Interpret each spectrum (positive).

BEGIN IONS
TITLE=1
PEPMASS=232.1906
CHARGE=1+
232.191 100 C12H26NO3+ (precursor)
72.081 67 C4H10N+
86.096 36 C5H12N+
214.180 34 C12H24NO2+
112.076 29 C6H10NO+
196.169 19 C12H22NO+
84.081 16 C5H10N+
114.128 14 C7H16N+
55.055 13 C4H7+
101.060 12 C5H9O2+
130.086 9 C6H12NO2+
73.084 7
100.075 4 C5H10NO+
87.100 3
132.102 3 C6H14NO2+
132.139 2
56.050 2
56.965 2
174.130 2
84.959 2
117.913 2
88.944 2
148.006 2
150.029 2
70.065 1
END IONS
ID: C12H26NO3+; most likely C12H25NO3 as [M+H]+. No structure assigned. (p = 0.98). tR 2.6 min.

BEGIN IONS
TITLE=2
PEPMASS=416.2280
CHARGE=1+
202.107 100 C9H16NO4+
416.228 83 C20H34NO8+ (precursor)
216.123 73 C10H18NO4+
123.117 43 C9H15+
86.096 36 C5H12N+
89.060 26 C4H9O2+
159.065 20 C7H11O4+
84.081 18 C5H10N+
145.050 18 C6H9O4+
72.081 17 C4H10N+
70.065 15 C4H8N+
133.086 15 C6H13O3+
81.070 7 C6H9+
99.044 5 C5H7O2+
116.070 4 C5H10NO2+
102.091 4 C5H12NO+
129.103 4
162.077 4
115.039 3
116.125 3
110.072 3
122.899 3
73.931 2
END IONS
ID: C20H34NO8+; most likely C20H33NO8 as [M+H]+. No structure assigned. (p = 0.92). tR 2.6 min.

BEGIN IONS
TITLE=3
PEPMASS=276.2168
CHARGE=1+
276.216 100 C14H30NO4+ (precursor)
258.206 46 C14H28NO3+
174.112 13 C8H16NO3+
81.070 11 C6H9+
141.128 10 C9H17O+
240.197 9
101.060 9 C5H9O2+
158.154 8 C9H20NO+
118.086 6 C5H12NO2+
86.096 4 C5H12N+
259.210 4
151.123 4
67.055 3 C5H7+
84.081 3 C5H10N+
140.144 3 C9H18N+
138.092 3 C8H12NO+
258.229 3
100.076 2 C5H10NO+
91.958 2
123.117 2 C9H15+
55.055 2 C4H7+
231.055 2
95.085 2 C7H11+
71.086 2 C5H11+
128.144 2
116.049 2
164.811 2
END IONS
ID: C14H30NO4+; most likely C14H29NO4 as [M+H]+. No structure assigned. (p = 0.93). tR 2.7 min.

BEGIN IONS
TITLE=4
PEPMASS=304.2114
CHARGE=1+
304.211 100 C15H30NO5+ (precursor)
86.096 33 C5H12N+
286.201 30 C15H28NO4+
100.076 19 C5H10NO+
250.180 16 C15H24NO2+
84.081 16 C5H10N+
112.076 16 C6H10NO+
180.102 9
72.081 8 C4H10N+
70.066 7 C4H8N+
151.112 7 C10H15O+
101.059 6 C5H9O2+
130.087 5 C6H12NO2+
120.081 5 C8H10N+
55.055 5 C4H7+
168.137 4
142.057 4
187.774 4
END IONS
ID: C15H30NO5+; most likely C15H29NO5 as [M+H]+. No structure assigned. (p = 0.95). tR 2.7 min.

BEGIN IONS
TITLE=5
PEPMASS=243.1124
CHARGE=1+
187.123 100 C12H15N2+
215.118 77 C13H15N2O+
160.112 32 C11H14N+
170.096 16 C12H12N+
243.113 13 C14H15N2O2+ (precursor)
133.065 11 C9H9O+
149.059 9 C9H9O2+
86.096 8
188.126 7
91.054 6 C7H7+
123.044 4 C7H7O2+
84.081 2
216.121 2
197.107 2
114.055 2
END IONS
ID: Composition C14H15N2O2+; not identified further. (p = 0.99). tR 2.8 min.

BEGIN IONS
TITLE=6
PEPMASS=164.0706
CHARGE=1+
136.076 100 C8H10NO+
139.982 30
164.071 25 C9H10NO2+ (precursor)
140.030 21
116.966 20
141.978 7
140.982 6
80.945 4
100.024 4
END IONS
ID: Composition C9H10NO2+; not identified further. This ion alone may not settle the call. (p = 0.97). tR 2.8 min.

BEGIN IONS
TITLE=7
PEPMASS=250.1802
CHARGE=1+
250.180 100 C15H24NO2+ (precursor)
150.128 66 C10H16N+
101.060 20 C5H9O2+
59.050 7 C3H7O+
55.055 6 C4H7+
136.112 5 C9H14N+
226.923 4
83.049 4 C5H7O+
108.036 3
76.987 3
95.060 2
END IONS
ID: Composition C15H24NO2+; not identified further. (p = 1.00). tR 2.8 min.

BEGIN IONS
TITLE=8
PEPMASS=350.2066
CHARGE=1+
86.097 100 C5H12N+
157.134 61 C8H17N2O+
120.081 38 C8H10N+
70.065 24 C4H8N+
185.129 22 C9H17N2O2+
201.124 21 C9H17N2O3+
166.086 20 C9H12NO2+
143.094 18
72.081 13 C4H10N+
250.154 7 C13H20N3O2+
191.118 6 C11H15N2O+
105.070 6 C8H9+
211.145 6 C11H19N2O2+
183.149 6 C10H19N2O+
84.081 5 C5H10N+
123.117 5 C9H15+
202.108 5 C9H16NO4+
331.189 4
95.085 4 C7H11+
331.227 4
157.101 4 C12H13+
115.039 4 C5H7O3+
81.070 4
245.151 4
159.117 4
218.956 3
147.115 3
69.070 3
END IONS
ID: C18H28N3O4+; most likely C18H27N3O4 as [M+H]+. No structure assigned. (p = 0.96). tR 2.9 min.
Structure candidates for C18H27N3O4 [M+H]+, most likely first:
- Leu-Ala-Phe, CC(C)CC(N)C(=O)NC(C)C(=O)NC(Cc1ccccc1)C(=O)O: 0.08
- Ala-Ile-Phe, CCC(C)C(NC(=O)C(C)N)C(=O)NC(Cc1ccccc1)C(=O)O: 0.04
- other: 0.88

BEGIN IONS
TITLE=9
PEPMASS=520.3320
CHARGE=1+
89.060 100 C4H9O2+
133.086 64 C6H13O3+
177.112 17 C8H17O4+
70.065 10
503.306 9 C22H47O12+
87.044 7 C4H7O2+
86.096 7
221.140 2
129.102 2
END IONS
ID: Composition C22H50NO12+; not identified further. Likely class: Organooxygen compounds. (p = 0.98). tR 2.9 min.

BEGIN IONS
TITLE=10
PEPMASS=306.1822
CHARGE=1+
306.180 100 C16H24N3O3+ (precursor)
180.101 35 C10H14NO2+
289.155 34 C16H21N2O3+
167.082 27 C8H11N2O2+
232.120 9 C13H16N2O2+•
86.097 9 C5H12N+
84.081 8 C5H10N+
149.071 7 C8H9N2O+
261.124 7 C14H17N2O3+
264.146 6 C14H20N2O3+•
83.086 6 C6H11+
164.071 5 C9H10NO2+
138.091 5 C8H12NO+
166.086 5 C9H12NO2+
268.091 5
261.159 5 C15H21N2O2+
72.081 5 C4H10N+
121.077 4
75.101 4
132.826 4
55.055 4 C4H7+
55.000 4
56.969 3
END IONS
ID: Composition C16H24N3O3+; not identified further. (p = 0.98). tR 2.9 min.

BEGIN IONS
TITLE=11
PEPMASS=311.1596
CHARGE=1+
139.050 100 C6H7N2O2+
311.159 90 C15H23N2O5+ (precursor)
121.039 11 C6H5N2O+
95.085 8 C7H11+
93.070 3
86.097 3
168.101 3
116.070 3
END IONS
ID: Tentative composition C15H23N2O5+. May be an in-source fragment. (p = 0.84). tR 2.9 min.

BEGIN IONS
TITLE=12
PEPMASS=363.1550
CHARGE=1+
194.081 100 C10H12NO3+
166.086 40 C9H12NO2+
152.071 39 C8H10NO2+
303.134 12 C16H19N2O4+
275.139 9 C15H19N2O3+
345.142 9
317.148 8 C17H21N2O4+
204.031 7
86.096 6 C5H12N+
136.075 6 C8H10NO+
70.065 5 C4H8N+
120.081 3
84.081 3
124.076 3
168.065 3
335.160 2
195.087 2
72.081 2
END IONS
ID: Tentative composition C18H23N2O6+. (p = 0.50). tR 2.9 min.

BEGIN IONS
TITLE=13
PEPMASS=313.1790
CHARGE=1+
249.164 100 C19H21+
267.174 56 C19H23O+
313.180 56 C20H25O3+ (precursor)
295.169 33 C20H23O2+
120.081 23
189.127 22 C13H17O+
221.133 12 C17H17+
207.117 12 C16H15+
209.132 12 C16H17+
145.101 11 C11H13+
183.116 9 C14H15+
234.140 7
111.044 7 C6H7O2+
250.168 7
295.200 6
143.086 4 C11H11+
267.139 4
277.158 4
195.117 4
220.126 4
125.060 3
203.143 3
86.096 3
181.101 3
219.117 3
208.125 3
172.125 3
157.102 3
67.055 3
81.070 3
119.085 3
171.117 3
133.031 2
155.085 2
113.060 2
95.085 2
END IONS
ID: Precursor ion composition C20H25O3+; no structure assigned. tR 2.9 min.

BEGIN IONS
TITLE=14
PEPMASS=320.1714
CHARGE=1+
204.124 100 C10H14N5+
136.062 53 C5H6N5+
148.062 29 C6H6N5+
160.096 16 C7H14NO3+
302.152 14
159.092 11 C10H11N2+
320.171 10 C15H22N5O3+ (precursor)
86.096 8 C5H12N+
205.128 5
117.054 4 C5H9O3+
144.081 4
145.084 4
84.081 3
303.162 3
196.096 3
130.065 2
180.103 2
301.154 2
70.065 2
107.086 2
113.073 2
310.780 2
133.084 2
69.071 2
END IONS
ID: C15H22N5O3+; most likely C15H21N5O3 as [M+H]+. No structure assigned. (p = 0.97). tR 3.0 min.
Structure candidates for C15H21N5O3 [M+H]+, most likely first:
- CC(C)=CCNc1ncnc2c1ncn2C1CC(O)C(CO)O1: 0.28
- 5  -Deoxy-deoxyzeatin riboside, CC(C)=CCNc1ncnc2c1ncn2C1OC(C)C(O)C1O: 0.03
- other: 0.69

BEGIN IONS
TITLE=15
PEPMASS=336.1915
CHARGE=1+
143.118 100 C7H15N2O+
86.096 72 C5H12N+
166.086 47 C9H12NO2+
120.081 47 C8H10N+
171.113 16 C8H15N2O2+
168.102 12 C9H14NO2+
291.170 12 C16H23N2O3+
194.081 7 C10H12NO3+
210.112 6 C11H16NO3+
148.076 5 C9H10NO+
177.103 5 C10H13N2O+
180.102 4 C10H14NO2+
81.070 4 C6H9+
293.091 4
70.065 4
93.070 4
318.210 3
124.075 3
69.070 3
77.065 3
87.100 3
180.901 3
84.081 3
72.081 3
312.352 3
164.072 3
96.864 2
86.026 2
END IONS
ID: C17H26N3O4+; most likely C17H25N3O4 as [M+H]+. No structure assigned. (p = 0.96). tR 3.0 min.
Structure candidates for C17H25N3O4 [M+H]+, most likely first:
- Gly-Leu-Phe, CC(C)CC(NC(=O)CN)C(=O)NC(Cc1ccccc1)C(=O)O: 0.20
- Leu-Gly-Phe, CC(C)CC(N)C(=O)NCC(=O)NC(Cc1ccccc1)C(=O)O: 0.05
- Val-Ala-Phe, CC(NC(=O)C(N)C(C)C)C(=O)NC(Cc1ccccc1)C(=O)O: 0.04
- other: 0.71

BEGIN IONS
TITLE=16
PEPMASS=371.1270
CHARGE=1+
166.086 100 C9H12NO2+
148.076 15 C9H10NO+
291.170 10 C16H23N2O3+
273.160 6 C16H21N2O2+
167.090 5
END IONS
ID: Composition C16H23N2O6S+; not identified further. This ion alone may not settle the call. (p = 0.92). tR 3.0 min.

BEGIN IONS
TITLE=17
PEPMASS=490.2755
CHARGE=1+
227.175 100 C12H23N2O2+
86.096 91 C5H12N+
116.071 91 C5H10NO2+
255.170 63 C13H23N2O3+
128.107 60 C7H14NO+
114.091 45 C6H12NO+
72.081 41 C4H10N+
311.197 26 C16H27N2O4+
185.164 23 C10H21N2O+
198.112 23 C10H16NO3+
164.107 18 C10H14NO+
70.065 17 C4H8N+
230.140 17
277.191 10 C16H25N2O2+
213.160 10 C11H21N2O2+
212.128 9 C11H18NO3+
199.180 8 C11H23N2O+
200.127 8 C10H18NO3+
234.132 8
305.186 7
291.168 7
436.285 7
370.232 7 C18H32N3O5+
216.122 7
263.176 6 C15H23N2O2+
120.081 6 C8H10N+
84.081 6 C5H10N+
156.064 6
136.075 5 C8H10NO+
140.068 5
248.151 5
454.260 5
109.101 4 C8H13+
89.109 4
65.994 4
END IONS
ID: C22H40N3O9+; most likely C22H39N3O9 as [M+H]+. No structure assigned. Likely class: Carboxylic acids and derivatives. (p = 0.91). tR 3.1 min.

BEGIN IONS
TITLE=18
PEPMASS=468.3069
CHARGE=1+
468.308 100 C27H43NNaO4+ (precursor)
285.146 20 C16H22NaO3+
208.167 11 C11H23NNaO+
283.130 6 C16H20NaO3+
206.151 4 C11H21NNaO+
260.198 2 C15H27NNaO+
414.300 2 C26H40NO3+
286.149 2
72.081 2 C4H10N+
432.313 2
86.096 2 C5H12N+
284.136 1
450.321 1
396.292 1
365.115 1
70.065 1 C4H8N+
361.253 1 C26H33O+
95.085 1
84.081 1
126.054 1
249.163 1
209.169 1
209.132 1
197.132 1
END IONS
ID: Composition C27H43NNaO4+; not identified further. This ion alone may not settle the call. (p = 0.94). tR 3.1 min.

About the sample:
Organism: Rattus norvegicus
Acquired on: maXis
Method: C18 reverse-phase LC-MS/MS, positive polarity
Material: feces
Study: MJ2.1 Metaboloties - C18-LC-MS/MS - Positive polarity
